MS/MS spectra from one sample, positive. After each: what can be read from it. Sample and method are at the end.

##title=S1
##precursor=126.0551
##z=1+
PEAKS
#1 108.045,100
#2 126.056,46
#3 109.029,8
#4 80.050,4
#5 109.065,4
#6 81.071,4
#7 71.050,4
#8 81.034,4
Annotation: Composition C6H8NO2+; not identified further. Possibly formed in the source. Estimated probability 1.00. Retention 9.2 min.
Peak formulas, by exact mass: 71.050 = C4H7O+; 80.050 = C5H6N+; 81.034 = C5H5O+; 108.045 = C6H6NO+; 109.029 = C6H5O2+; 126.056 = C6H8NO2+ precursor

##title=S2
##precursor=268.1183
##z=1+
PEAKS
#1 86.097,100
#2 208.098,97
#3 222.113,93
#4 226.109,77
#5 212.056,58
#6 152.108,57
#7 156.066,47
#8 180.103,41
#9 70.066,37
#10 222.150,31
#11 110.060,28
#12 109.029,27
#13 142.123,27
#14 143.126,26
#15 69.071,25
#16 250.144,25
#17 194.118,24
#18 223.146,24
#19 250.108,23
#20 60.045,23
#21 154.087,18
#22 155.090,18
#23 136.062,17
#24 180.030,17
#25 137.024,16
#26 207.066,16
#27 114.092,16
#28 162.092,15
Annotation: Composition C13H18NO5+; not identified further. Estimated probability 1.00. Retention 9.2 min.
Peak formulas, by exact mass: 60.045 = C2H6NO+; 69.071 = C5H9+; 70.066 = C4H8N+; 86.097 = C5H12N+; 109.029 = C6H5O2+; 110.060 = C6H8NO+; 114.092 = C6H12NO+; 137.024 = C7H5O3+; 152.108 = C9H14NO+; 154.087 = C8H12NO2+; 156.066 = C7H10NO3+; 162.092 = C10H12NO+; 180.030 = C8H6NO4+; 180.103 = C10H14NO2+; 194.118 = C11H16NO2+; 207.066 = C11H11O4+; 208.098 = C11H14NO3+; 212.056 = C9H10NO5+; 222.113 = C12H16NO3+; 226.109 = C11H16NO4+; 250.108 = C13H16NO4+

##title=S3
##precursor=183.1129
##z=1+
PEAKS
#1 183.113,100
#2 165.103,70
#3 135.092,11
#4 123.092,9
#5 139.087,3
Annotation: Composition C9H15N2O2+; not identified further. Estimated probability 0.99. Retention 9.2 min.
Peak formulas, by exact mass: 123.092 = C7H11N2+; 135.092 = C8H11N2+; 139.087 = C7H11N2O+; 165.103 = C9H13N2O+; 183.113 = C9H15N2O2+ precursor

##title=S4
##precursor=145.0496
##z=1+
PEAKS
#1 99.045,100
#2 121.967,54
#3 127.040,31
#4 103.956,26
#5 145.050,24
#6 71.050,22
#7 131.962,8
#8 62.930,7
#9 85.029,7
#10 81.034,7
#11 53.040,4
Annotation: Composition C6H9O4+; not identified further. Estimated probability 0.99. Retention 9.3 min.
Peak formulas, by exact mass: 53.040 = C4H5+; 71.050 = C4H7O+; 81.034 = C5H5O+; 85.029 = C4H5O2+; 99.045 = C5H7O2+; 127.040 = C6H7O3+; 145.050 = C6H9O4+ precursor

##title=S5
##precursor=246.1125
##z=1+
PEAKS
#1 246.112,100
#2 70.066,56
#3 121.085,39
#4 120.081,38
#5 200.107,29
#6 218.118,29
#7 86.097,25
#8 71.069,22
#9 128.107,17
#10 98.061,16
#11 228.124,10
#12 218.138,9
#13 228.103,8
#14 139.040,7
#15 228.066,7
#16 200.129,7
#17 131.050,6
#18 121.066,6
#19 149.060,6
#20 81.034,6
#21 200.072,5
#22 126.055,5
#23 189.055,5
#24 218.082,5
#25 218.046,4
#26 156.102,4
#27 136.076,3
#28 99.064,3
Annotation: Composition C14H16NO3+; not identified further. Estimated probability 1.00. Retention 9.3 min.
Peak formulas, by exact mass: 70.066 = C4H8N+; 81.034 = C5H5O+; 98.061 = C5H8NO+; 120.081 = C8H10N+; 121.066 = C8H9O+; 126.055 = C6H8NO2+; 131.050 = C9H7O+; 136.076 = C8H10NO+; 139.040 = C7H7O3+; 149.060 = C9H9O2+; 189.055 = C11H9O3+; 200.072 = C12H10NO2+; 200.107 = C13H14NO+; 218.082 = C12H12NO3+; 218.118 = C13H16NO2+; 228.103 = C14H14NO2+; 246.112 = C14H16NO3+ precursor

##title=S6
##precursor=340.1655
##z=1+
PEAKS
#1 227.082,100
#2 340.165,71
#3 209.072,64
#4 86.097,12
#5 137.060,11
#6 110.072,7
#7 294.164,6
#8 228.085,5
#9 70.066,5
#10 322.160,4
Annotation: Not annotated. Retention 9.3 min.

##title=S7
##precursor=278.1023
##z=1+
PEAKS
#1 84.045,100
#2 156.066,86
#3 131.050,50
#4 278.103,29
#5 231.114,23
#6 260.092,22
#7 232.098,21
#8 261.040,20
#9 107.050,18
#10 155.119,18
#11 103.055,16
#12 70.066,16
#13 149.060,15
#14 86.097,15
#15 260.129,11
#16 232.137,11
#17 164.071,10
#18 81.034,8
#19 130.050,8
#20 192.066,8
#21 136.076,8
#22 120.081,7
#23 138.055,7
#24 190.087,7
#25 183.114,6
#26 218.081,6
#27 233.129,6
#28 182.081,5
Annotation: Composition C14H16NO5+; not identified further. Estimated probability 1.00. Retention 9.3 min.
Peak formulas, by exact mass: 70.066 = C4H8N+; 81.034 = C5H5O+; 84.045 = C4H6NO+; 103.055 = C8H7+; 107.050 = C7H7O+; 120.081 = C8H10N+; 130.050 = C5H8NO3+; 131.050 = C9H7O+; 136.076 = C8H10NO+; 138.055 = C7H8NO2+; 149.060 = C9H9O2+; 156.066 = C7H10NO3+; 164.071 = C9H10NO2+; 182.081 = C9H12NO3+; 190.087 = C11H12NO2+; 192.066 = C10H10NO3+; 232.098 = C13H14NO3+; 260.092 = C14H14NO4+; 278.103 = C14H16NO5+ precursor

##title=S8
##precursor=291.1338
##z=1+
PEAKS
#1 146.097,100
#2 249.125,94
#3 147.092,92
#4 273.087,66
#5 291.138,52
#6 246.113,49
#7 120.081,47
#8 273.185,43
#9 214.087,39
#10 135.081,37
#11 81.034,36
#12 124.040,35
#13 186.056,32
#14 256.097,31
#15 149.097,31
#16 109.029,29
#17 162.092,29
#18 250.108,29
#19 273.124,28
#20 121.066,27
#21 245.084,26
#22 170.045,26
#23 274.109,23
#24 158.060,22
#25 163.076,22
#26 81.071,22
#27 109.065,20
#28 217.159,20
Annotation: Composition C15H19N2O4+; not identified further. Estimated probability 1.00. Retention 9.3 min.
Peak formulas, by exact mass: 81.034 = C5H5O+; 81.071 = C6H9+; 109.029 = C6H5O2+; 109.065 = C7H9O+; 120.081 = C8H10N+; 121.066 = C8H9O+; 124.040 = C6H6NO2+; 135.081 = C9H11O+; 146.097 = C10H12N+; 147.092 = C9H11N2+; 158.060 = C10H8NO+; 162.092 = C10H12NO+; 163.076 = C10H11O2+; 170.045 = C7H8NO4+; 186.056 = C11H8NO2+; 214.087 = C13H12NO2+; 246.113 = C14H16NO3+; 249.125 = C13H17N2O3+; 250.108 = C13H16NO4+; 273.124 = C15H17N2O3+; 274.109 = C15H16NO4+; 291.138 = C15H19N2O4+ precursor

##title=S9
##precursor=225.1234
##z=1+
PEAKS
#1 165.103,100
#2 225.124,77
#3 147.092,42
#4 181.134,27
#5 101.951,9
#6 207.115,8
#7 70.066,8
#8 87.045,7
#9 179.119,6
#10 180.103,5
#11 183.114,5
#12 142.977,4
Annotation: Likely formula C11H16N2O3 ([M+H]+, ion C11H17N2O3+). Estimated probability 0.90. Retention 9.3 min.
Peak formulas, by exact mass: 70.066 = C4H8N+; 87.045 = C4H7O2+; 147.092 = C9H11N2+; 165.103 = C9H13N2O+; 179.119 = C10H15N2O+; 180.103 = C10H14NO2+; 181.134 = C10H17N2O+; 183.114 = C9H15N2O2+; 207.115 = C11H15N2O2+; 225.124 = C11H17N2O3+ precursor

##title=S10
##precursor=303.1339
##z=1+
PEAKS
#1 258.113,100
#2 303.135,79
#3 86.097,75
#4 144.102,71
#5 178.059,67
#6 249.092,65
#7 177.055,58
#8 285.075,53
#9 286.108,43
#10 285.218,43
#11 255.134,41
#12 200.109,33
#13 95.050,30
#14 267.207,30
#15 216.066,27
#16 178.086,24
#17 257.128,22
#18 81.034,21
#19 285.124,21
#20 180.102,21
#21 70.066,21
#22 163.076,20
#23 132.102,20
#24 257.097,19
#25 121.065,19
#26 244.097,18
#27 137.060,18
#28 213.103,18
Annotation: Likely formula C16H18N2O4 ([M+H]+, ion C16H19N2O4+). Estimated probability 0.83. Retention 9.4 min.
Peak formulas, by exact mass: 70.066 = C4H8N+; 81.034 = C5H5O+; 86.097 = C5H12N+; 95.050 = C6H7O+; 121.065 = C8H9O+; 132.102 = C6H14NO2+; 137.060 = C8H9O2+; 144.102 = C7H14NO2+; 163.076 = C10H11O2+; 177.055 = C10H9O3+; 178.086 = C10H12NO2+; 180.102 = C10H14NO2+; 213.103 = C13H13N2O+; 216.066 = C12H10NO3+; 258.113 = C15H16NO3+; 285.124 = C16H17N2O3+; 286.108 = C16H16NO4+; 303.135 = C16H19N2O4+ precursor

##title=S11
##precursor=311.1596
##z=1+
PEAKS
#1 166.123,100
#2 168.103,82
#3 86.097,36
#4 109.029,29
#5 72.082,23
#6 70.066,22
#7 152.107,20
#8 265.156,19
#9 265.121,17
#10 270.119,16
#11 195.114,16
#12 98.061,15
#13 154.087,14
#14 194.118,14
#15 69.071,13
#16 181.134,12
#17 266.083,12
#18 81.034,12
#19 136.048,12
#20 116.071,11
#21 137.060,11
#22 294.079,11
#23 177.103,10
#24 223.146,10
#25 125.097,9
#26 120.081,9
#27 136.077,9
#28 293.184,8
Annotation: Likely formula C15H22N2O5 ([M+H]+, ion C15H23N2O5+). Estimated probability 0.71. Retention 9.4 min.
Peak formulas, by exact mass: 69.071 = C5H9+; 70.066 = C4H8N+; 72.082 = C4H10N+; 81.034 = C5H5O+; 86.097 = C5H12N+; 98.061 = C5H8NO+; 109.029 = C6H5O2+; 116.071 = C5H10NO2+; 120.081 = C8H10N+; 125.097 = C8H13O+; 136.077 = C8H10NO+; 137.060 = C8H9O2+; 152.107 = C9H14NO+; 154.087 = C8H12NO2+; 166.123 = C10H16NO+; 168.103 = C9H14NO2+; 177.103 = C10H13N2O+; 181.134 = C10H17N2O+; 194.118 = C11H16NO2+; 195.114 = C10H15N2O2+; 223.146 = C12H19N2O2+; 265.156 = C14H21N2O3+

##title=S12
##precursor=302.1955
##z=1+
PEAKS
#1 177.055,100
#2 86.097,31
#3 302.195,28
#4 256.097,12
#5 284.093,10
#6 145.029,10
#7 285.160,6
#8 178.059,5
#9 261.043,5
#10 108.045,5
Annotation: No confident match or formula. Retention 9.4 min.

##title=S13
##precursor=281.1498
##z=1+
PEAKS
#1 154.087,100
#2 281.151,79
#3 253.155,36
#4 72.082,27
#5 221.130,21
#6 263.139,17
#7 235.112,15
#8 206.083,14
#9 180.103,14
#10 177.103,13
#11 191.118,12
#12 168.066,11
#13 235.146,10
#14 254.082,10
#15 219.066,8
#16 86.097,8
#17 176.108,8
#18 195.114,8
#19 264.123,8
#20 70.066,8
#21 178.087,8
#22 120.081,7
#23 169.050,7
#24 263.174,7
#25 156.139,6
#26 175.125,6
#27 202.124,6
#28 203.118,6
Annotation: Composition C14H21N2O4+; not identified further. Estimated probability 0.99. Retention 9.5 min.
Peak formulas, by exact mass: 70.066 = C4H8N+; 72.082 = C4H10N+; 86.097 = C5H12N+; 120.081 = C8H10N+; 154.087 = C8H12NO2+; 156.139 = C9H18NO+; 168.066 = C8H10NO3+; 169.050 = C8H9O4+; 175.125 = C11H15N2+; 176.108 = C11H14NO+; 177.103 = C10H13N2O+; 178.087 = C10H12NO2+; 180.103 = C10H14NO2+; 191.118 = C11H15N2O+; 195.114 = C10H15N2O2+; 202.124 = C13H16NO+; 203.118 = C12H15N2O+; 206.083 = C11H12NO3+; 221.130 = C12H17N2O2+; 235.146 = C13H19N2O2+; 253.155 = C13H21N2O3+; 263.139 = C14H19N2O3+; 281.151 = C14H21N2O4+ precursor

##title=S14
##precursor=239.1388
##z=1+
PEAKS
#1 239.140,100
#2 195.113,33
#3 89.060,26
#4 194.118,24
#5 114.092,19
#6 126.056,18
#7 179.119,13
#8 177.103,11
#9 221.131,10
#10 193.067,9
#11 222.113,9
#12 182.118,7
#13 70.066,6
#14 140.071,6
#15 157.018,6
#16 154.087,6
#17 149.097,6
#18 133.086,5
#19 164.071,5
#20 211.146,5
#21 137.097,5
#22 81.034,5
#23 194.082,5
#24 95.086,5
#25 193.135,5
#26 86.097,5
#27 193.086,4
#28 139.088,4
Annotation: Composition C12H19N2O3+; not identified further. Estimated probability 0.99. Retention 9.5 min.
Peak formulas, by exact mass: 70.066 = C4H8N+; 81.034 = C5H5O+; 86.097 = C5H12N+; 95.086 = C7H11+; 114.092 = C6H12NO+; 126.056 = C6H8NO2+; 137.097 = C9H13O+; 139.088 = C7H11N2O+; 140.071 = C7H10NO2+; 149.097 = C10H13O+; 154.087 = C8H12NO2+; 164.071 = C9H10NO2+; 177.103 = C10H13N2O+; 179.119 = C10H15N2O+; 182.118 = C10H16NO2+; 193.086 = C11H13O3+; 193.135 = C11H17N2O+; 194.082 = C10H12NO3+; 194.118 = C11H16NO2+; 195.113 = C10H15N2O2+; 211.146 = C11H19N2O2+; 222.113 = C12H16NO3+; 239.140 = C12H19N2O3+ precursor

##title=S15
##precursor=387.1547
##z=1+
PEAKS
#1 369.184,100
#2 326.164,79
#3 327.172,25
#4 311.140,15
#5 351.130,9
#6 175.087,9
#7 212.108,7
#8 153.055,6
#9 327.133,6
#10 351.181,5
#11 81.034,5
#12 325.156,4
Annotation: Not annotated. Retention 9.5 min.

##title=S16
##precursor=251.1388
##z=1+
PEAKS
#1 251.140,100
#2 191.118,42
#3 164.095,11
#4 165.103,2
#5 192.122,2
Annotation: Composition C13H19N2O3+; not identified further. Estimated probability 1.00. Retention 9.5 min.
Peak formulas, by exact mass: 164.095 = C9H12N2O+•; 165.103 = C9H13N2O+; 191.118 = C11H15N2O+; 251.140 = C13H19N2O3+ precursor

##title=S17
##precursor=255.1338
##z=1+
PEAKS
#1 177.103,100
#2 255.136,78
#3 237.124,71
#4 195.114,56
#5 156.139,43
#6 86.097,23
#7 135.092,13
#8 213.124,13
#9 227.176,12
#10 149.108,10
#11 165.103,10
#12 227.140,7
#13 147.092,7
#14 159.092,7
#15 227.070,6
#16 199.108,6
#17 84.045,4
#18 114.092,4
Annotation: Composition C12H19N2O4+; not identified further. Estimated probability 1.00. Retention 9.5 min.
Peak formulas, by exact mass: 84.045 = C4H6NO+; 86.097 = C5H12N+; 114.092 = C6H12NO+; 135.092 = C8H11N2+; 147.092 = C9H11N2+; 149.108 = C9H13N2+; 156.139 = C9H18NO+; 159.092 = C10H11N2+; 165.103 = C9H13N2O+; 177.103 = C10H13N2O+; 195.114 = C10H15N2O2+; 199.108 = C9H15N2O3+; 213.124 = C10H17N2O3+; 227.140 = C11H19N2O3+; 237.124 = C12H17N2O3+; 255.136 = C12H19N2O4+ precursor

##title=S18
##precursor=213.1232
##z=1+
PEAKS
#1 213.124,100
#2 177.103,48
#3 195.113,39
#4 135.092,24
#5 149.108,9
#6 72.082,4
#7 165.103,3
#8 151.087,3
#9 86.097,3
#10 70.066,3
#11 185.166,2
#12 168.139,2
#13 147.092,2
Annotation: Composition C10H17N2O3+; not identified further. Estimated probability 1.00. Retention 9.6 min.
Peak formulas, by exact mass: 70.066 = C4H8N+; 72.082 = C4H10N+; 86.097 = C5H12N+; 135.092 = C8H11N2+; 147.092 = C9H11N2+; 149.108 = C9H13N2+; 151.087 = C8H11N2O+; 165.103 = C9H13N2O+; 177.103 = C10H13N2O+; 195.113 = C10H15N2O2+; 213.124 = C10H17N2O3+ precursor

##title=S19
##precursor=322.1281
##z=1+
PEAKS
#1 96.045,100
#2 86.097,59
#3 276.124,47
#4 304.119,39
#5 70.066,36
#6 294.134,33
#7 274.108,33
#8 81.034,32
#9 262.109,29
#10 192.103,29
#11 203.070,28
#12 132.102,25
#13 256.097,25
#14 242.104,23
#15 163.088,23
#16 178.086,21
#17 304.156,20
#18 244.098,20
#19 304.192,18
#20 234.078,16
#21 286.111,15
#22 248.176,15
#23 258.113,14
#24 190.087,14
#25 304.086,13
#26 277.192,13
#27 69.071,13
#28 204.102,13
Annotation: Composition C16H20NO6+; not identified further. Estimated probability 0.99. Retention 9.6 min.
Peak formulas, by exact mass: 69.071 = C5H9+; 70.066 = C4H8N+; 81.034 = C5H5O+; 86.097 = C5H12N+; 96.045 = C5H6NO+; 132.102 = C6H14NO2+; 178.086 = C10H12NO2+; 190.087 = C11H12NO2+; 192.103 = C11H14NO2+; 203.070 = C12H11O3+; 234.078 = C12H12NO4+; 242.104 = C11H16NO5+; 244.098 = C14H14NO3+; 256.097 = C15H14NO3+; 258.113 = C15H16NO3+; 262.109 = C14H16NO4+; 274.108 = C15H16NO4+; 276.124 = C15H18NO4+; 304.119 = C16H18NO5+

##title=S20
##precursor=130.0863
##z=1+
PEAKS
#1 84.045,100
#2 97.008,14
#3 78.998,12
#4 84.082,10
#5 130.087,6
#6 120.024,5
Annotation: Composition C6H12NO2+; not identified further. Estimated probability 1.00. Retention 9.6 min.
Peak formulas, by exact mass: 84.045 = C4H6NO+; 84.082 = C5H10N+; 130.087 = C6H12NO2+ precursor

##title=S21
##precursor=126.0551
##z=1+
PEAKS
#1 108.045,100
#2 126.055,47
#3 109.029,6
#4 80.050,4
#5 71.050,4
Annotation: Composition C6H8NO2+; not identified further. Estimated probability 1.00. Retention 9.6 min.
Peak formulas, by exact mass: 71.050 = C4H7O+; 80.050 = C5H6N+; 108.045 = C6H6NO+; 109.029 = C6H5O2+; 126.055 = C6H8NO2+ precursor

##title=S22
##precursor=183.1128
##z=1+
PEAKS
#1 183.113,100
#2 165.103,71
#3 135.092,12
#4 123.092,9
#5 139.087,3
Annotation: Composition C9H15N2O2+; not identified further. Estimated probability 0.99. Retention 9.6 min.
Peak formulas, by exact mass: 123.092 = C7H11N2+; 135.092 = C8H11N2+; 139.087 = C7H11N2O+; 165.103 = C9H13N2O+; 183.113 = C9H15N2O2+ precursor

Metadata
Source given for the study: cereal vinegar sediment (food)
Acquired on: Q Exactive HF-X
Run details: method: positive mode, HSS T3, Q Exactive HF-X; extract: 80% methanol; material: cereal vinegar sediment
Data set: LC-MS raw data for cereal vinegar sediments
